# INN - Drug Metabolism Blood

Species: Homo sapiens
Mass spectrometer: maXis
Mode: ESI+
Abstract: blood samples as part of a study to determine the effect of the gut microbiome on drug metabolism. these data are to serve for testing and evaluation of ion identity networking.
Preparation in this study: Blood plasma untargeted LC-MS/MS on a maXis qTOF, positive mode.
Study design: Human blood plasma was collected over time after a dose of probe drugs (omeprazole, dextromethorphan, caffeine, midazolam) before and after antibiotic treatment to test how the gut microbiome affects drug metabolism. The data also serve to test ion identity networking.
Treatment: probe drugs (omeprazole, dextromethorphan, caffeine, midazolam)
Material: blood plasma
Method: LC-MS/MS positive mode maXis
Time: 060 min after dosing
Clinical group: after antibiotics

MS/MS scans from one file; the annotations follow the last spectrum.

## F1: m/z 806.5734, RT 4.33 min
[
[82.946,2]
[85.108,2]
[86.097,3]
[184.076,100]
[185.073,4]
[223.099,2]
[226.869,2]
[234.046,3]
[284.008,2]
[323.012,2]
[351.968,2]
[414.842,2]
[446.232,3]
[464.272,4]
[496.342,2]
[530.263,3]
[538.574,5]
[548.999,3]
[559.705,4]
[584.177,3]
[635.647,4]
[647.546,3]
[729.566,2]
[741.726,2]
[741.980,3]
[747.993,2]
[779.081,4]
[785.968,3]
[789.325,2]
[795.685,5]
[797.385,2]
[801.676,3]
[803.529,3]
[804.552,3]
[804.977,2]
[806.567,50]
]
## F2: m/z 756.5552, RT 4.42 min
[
[184.074,100]
[225.052,9]
[240.134,5] <C9H23NO4P+>
[288.188,7]
[309.183,7]
[340.119,10]
[346.106,8]
[374.882,6]
[432.151,8]
[434.215,9]
[493.187,6]
[521.286,4]
[528.548,5] <C37H70N+>
[549.096,12]
[562.928,6]
[571.531,5]
[587.699,9]
[592.929,7]
[646.621,8]
[656.391,5]
[657.158,11]
[674.425,12]
[678.683,6]
[687.972,6]
[690.607,7]
[707.295,9]
[735.310,5]
[753.535,5]
[756.555,22] <C42H79NO8P+ precursor>
]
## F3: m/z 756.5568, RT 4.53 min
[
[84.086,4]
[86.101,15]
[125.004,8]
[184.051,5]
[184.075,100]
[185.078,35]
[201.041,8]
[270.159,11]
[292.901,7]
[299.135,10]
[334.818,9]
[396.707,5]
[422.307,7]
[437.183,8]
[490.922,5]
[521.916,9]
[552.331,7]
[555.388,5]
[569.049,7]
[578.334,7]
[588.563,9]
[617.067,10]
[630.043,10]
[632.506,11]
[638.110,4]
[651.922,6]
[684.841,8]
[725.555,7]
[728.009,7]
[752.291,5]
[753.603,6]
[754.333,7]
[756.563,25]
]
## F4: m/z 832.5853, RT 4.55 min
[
[87.099,13]
[184.076,100] <C12H10NO+>
[233.134,10] <C18H17+>
[261.914,8]
[285.267,13]
[314.154,10]
[363.903,7]
[371.711,7]
[439.243,9]
[455.958,7]
[470.058,12]
[471.101,10]
[487.374,9]
[534.164,8]
[556.616,9]
[563.288,12]
[586.952,11]
[645.481,25] <C36H70O7P+>
[649.507,7]
[651.525,7]
[676.416,10]
[696.552,7]
[713.174,10]
[715.075,11]
[726.388,8]
[730.338,8]
[765.486,10]
[769.456,7]
[769.497,7]
[779.515,8]
[788.153,9]
[828.547,25]
[829.035,7]
[829.572,16]
[829.663,10]
[830.033,7]
]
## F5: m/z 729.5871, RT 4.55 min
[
[184.074,100]
[185.079,7]
[210.917,7]
[239.139,9]
[274.819,6]
[284.811,5]
[295.978,10]
[337.288,10]
[338.275,6]
[350.231,7]
[367.247,10]
[367.734,9]
[419.334,9]
[444.248,7]
[465.778,5]
[478.899,7]
[502.488,7]
[543.500,32]
[561.579,10]
[591.303,7]
[601.868,9]
[603.014,8]
[632.077,5]
[641.205,7]
[663.135,7]
[668.478,16]
[672.536,9] <C38H75NO6P+>
[673.028,9]
[694.180,5]
[725.560,10]
[726.548,20]
[726.655,7]
[726.992,7]
[727.518,5]
[727.560,7]
[729.586,15] <C41H82N2O6P+ precursor>
]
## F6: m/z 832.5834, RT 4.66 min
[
[115.087,6]
[115.957,7]
[146.988,5]
[184.076,100] <C12H10NO+>
[185.074,6]
[200.954,8]
[339.272,5]
[357.151,9]
[410.195,11]
[503.249,7]
[506.347,7]
[522.800,5]
[527.586,6]
[536.595,6]
[549.265,6] <C29H42O8P+>
[558.303,6]
[573.053,8]
[590.108,5]
[617.384,10]
[623.506,5]
[646.496,9] <C39H69NO4P+>
[656.578,5]
[685.513,5]
[689.294,5]
[725.590,7]
[768.307,7]
[769.481,15]
[777.914,11]
[811.508,5]
[825.516,6]
[828.546,17]
[828.993,5]
[829.072,5]
[829.575,21]
[829.663,6]
[832.577,62] <C48H83NO8P+ precursor>
]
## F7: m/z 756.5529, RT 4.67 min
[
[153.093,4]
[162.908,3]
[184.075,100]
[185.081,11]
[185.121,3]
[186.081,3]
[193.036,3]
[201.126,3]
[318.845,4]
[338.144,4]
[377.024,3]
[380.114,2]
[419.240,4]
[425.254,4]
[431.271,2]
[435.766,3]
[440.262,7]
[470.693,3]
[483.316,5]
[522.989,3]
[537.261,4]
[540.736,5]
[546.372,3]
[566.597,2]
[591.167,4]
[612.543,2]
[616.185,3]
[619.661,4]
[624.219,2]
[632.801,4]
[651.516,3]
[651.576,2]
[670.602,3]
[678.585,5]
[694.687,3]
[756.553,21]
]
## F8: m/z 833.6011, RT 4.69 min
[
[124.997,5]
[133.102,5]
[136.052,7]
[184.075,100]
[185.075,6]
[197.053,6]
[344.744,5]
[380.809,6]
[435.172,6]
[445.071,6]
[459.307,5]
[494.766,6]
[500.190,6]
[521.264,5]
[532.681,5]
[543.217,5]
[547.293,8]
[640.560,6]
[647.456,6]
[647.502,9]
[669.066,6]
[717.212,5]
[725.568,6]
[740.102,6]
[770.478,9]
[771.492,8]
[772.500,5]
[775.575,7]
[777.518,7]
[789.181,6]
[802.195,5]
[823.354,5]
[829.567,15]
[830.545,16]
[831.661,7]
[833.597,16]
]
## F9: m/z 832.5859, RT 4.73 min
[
[117.070,4] <C9H9+>
[183.994,4]
[184.075,100]
[185.072,3]
[186.073,6]
[226.013,3]
[319.213,3]
[381.254,4]
[384.882,5]
[505.017,5]
[522.300,4]
[527.203,3]
[560.818,4]
[581.434,3]
[645.481,7] <C36H70O7P+>
[646.487,5] <C35H69NO7P+>
[647.494,4]
[673.079,4]
[677.037,5]
[684.877,3]
[689.930,4]
[697.641,4]
[702.798,4]
[725.564,3]
[769.481,9]
[770.480,9]
[772.426,4]
[773.527,7]
[828.489,5]
[828.550,18]
[829.051,4]
[829.343,5]
[829.569,11]
[830.554,15]
[831.005,4]
[832.574,31]
]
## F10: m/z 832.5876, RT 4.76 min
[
[184.024,4]
[184.075,100]
[185.075,7]
[209.126,8]
[264.265,6]
[276.005,4] <C12H7NO5P+>
[310.004,4]
[321.196,4]
[330.994,4]
[332.911,5]
[393.005,5]
[415.912,5]
[453.270,5]
[487.219,4]
[575.525,4]
[582.313,6] <C30H49NO8P+>
[610.068,5]
[620.948,5]
[624.520,6]
[639.055,4]
[646.472,4]
[647.499,8]
[649.567,6]
[745.924,4]
[769.471,5]
[770.476,21]
[778.184,4]
[795.451,4]
[796.508,4]
[813.718,5]
[828.546,14]
[829.490,5]
[829.552,30]
[830.535,4]
[830.987,4]
[832.577,33] <C48H83NO8P+ precursor>
]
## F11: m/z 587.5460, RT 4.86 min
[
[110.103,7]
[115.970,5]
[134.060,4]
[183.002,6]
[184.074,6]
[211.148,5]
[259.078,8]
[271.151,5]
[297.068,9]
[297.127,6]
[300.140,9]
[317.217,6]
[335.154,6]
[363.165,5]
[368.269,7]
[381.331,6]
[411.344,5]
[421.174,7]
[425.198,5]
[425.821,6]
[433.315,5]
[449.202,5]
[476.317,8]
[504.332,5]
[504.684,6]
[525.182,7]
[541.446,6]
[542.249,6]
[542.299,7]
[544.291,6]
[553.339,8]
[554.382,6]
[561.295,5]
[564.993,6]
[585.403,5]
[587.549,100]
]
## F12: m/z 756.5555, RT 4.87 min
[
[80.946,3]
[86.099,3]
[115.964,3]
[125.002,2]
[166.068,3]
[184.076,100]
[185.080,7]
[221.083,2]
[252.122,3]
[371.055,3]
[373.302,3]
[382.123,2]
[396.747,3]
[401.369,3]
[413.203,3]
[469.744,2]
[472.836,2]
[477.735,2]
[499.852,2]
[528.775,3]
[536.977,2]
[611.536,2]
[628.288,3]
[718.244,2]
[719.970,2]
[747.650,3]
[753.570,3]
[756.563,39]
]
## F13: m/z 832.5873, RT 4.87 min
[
[117.961,3]
[184.074,100]
[185.080,4]
[291.271,3]
[343.289,5]
[394.206,3]
[395.320,3]
[453.477,3]
[521.326,3]
[538.972,3]
[577.507,3]
[621.211,3]
[624.501,8]
[645.507,8]
[646.491,6] <C39H69NO4P+>
[651.597,3]
[686.037,2]
[732.312,3]
[747.442,5]
[755.506,3]
[769.469,8]
[770.389,3]
[770.478,4]
[770.921,2]
[772.501,3]
[776.564,3]
[782.570,2]
[801.120,3]
[805.551,2]
[828.496,8]
[828.548,12]
[829.011,3]
[829.551,15]
[829.710,3]
[830.549,9]
[832.586,41] <C48H83NO8P+ precursor>
]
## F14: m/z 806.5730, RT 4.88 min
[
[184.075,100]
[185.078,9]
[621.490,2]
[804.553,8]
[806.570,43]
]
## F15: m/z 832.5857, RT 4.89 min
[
[124.999,3]
[128.155,4]
[184.075,100]
[185.076,6]
[217.200,3]
[327.290,2]
[331.307,3]
[430.785,2]
[434.966,3]
[462.781,3]
[521.530,4] <C35H69O2+>
[538.317,3]
[550.054,3]
[550.339,3]
[573.318,3]
[621.482,3]
[624.505,4]
[644.798,3]
[645.280,3]
[645.486,7] <C36H70O7P+>
[646.173,3]
[646.489,10] <C39H69NO4P+>
[647.488,5]
[647.557,2]
[713.325,3]
[720.777,3]
[737.993,4]
[769.479,8]
[770.515,3]
[807.950,3]
[812.037,3]
[828.549,14]
[829.032,3]
[829.560,19]
[830.554,3]
[832.583,34] <C48H83NO8P+ precursor>
]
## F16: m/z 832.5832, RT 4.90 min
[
[184.075,100]
[185.079,3]
[186.076,5] <C8H12NO4+>
[208.940,3]
[279.230,2]
[346.993,3]
[415.229,2]
[431.349,2]
[475.347,2]
[478.316,2]
[483.570,2]
[506.256,2]
[516.655,3]
[533.115,2]
[535.210,3]
[564.238,2]
[623.504,3]
[625.100,2]
[645.479,5]
[647.504,3]
[650.518,3]
[737.655,3]
[764.300,3]
[769.491,7]
[770.473,7]
[771.473,3]
[777.548,2]
[815.923,2]
[828.540,10]
[829.477,3]
[829.544,12]
[830.463,2]
[830.541,7]
[830.597,3]
[832.581,35] <C48H83NO8P+ precursor>
]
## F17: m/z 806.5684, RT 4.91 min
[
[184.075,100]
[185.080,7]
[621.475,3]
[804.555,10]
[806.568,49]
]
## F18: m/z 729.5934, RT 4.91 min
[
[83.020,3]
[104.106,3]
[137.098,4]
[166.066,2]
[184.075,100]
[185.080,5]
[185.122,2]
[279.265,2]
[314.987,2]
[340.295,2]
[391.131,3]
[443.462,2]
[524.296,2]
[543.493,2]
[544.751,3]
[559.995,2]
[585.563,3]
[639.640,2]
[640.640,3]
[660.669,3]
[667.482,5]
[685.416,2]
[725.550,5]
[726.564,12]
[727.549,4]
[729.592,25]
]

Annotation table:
F1 (806.5734): Fragments are those of a phosphatidylcholine. Mass fits PC 38:6, C46H80NO8P, as [M+H]+. Only the total of carbons and double bonds is known.
F2 (756.5552): [M+H]+ of PC 34:3, C42H78NO8P (rule-based lipid annotation). Sum composition; the individual chains are not resolved.
F3 (756.5568): phosphatidylcholine; PC 34:3; C42H78NO8P; [M+H]+.
F4 (832.5853): [M+H]+ of PC 40:7, C48H82NO8P (rule-based lipid annotation). Sum composition; the individual chains are not resolved.
F5 (729.5871): Fragments are those of a sphingomyelin. Mass fits SM 36:2;O2, C41H81N2O6P, as [M+H]+.
F6 (832.5834): Fragments are those of a phosphatidylcholine. Mass fits PC 40:7, C48H82NO8P, as [M+H]+. Sum composition; the individual chains are not resolved.
F7 (756.5529): Fragments are those of a phosphatidylcholine. Mass fits PC 34:3, C42H78NO8P, as [M+H]+. Only the total of carbons and double bonds is known.
F8 (833.6011): Unassigned.
F9 (832.5859): [M+H]+ of PC 40:7, C48H82NO8P (rule-based lipid annotation).
F10 (832.5876): [M+H]+ of PC 40:7, C48H82NO8P (rule-based lipid annotation). Only the total of carbons and double bonds is known.
F11 (587.5460): No annotation.
F12 (756.5555): Lipid: PC 34:3 (C42H78NO8P, [M+H]+). Sum composition; the individual chains are not resolved.
F13 (832.5873): PC 40:7, C48H82NO8P, [M+H]+; phosphatidylcholine by its class-specific fragments. Sum composition; the individual chains are not resolved.
F14 (806.5730): Fragments are those of a phosphatidylcholine. Mass fits PC 38:6, C46H80NO8P, as [M+H]+.
F15 (832.5857): [M+H]+ of PC 40:7, C48H82NO8P (rule-based lipid annotation). Only the total of carbons and double bonds is known.
F16 (832.5832): [M+H]+ of PC 40:7, C48H82NO8P (rule-based lipid annotation). Sum composition; the individual chains are not resolved.
F17 (806.5684): Lipid: PC 38:6 (C46H80NO8P, [M+H]+). Only the total of carbons and double bonds is known.
F18 (729.5934): [M+H]+ of SM 36:2;O2, C41H81N2O6P (rule-based lipid annotation). Only the total of carbons and double bonds is known.
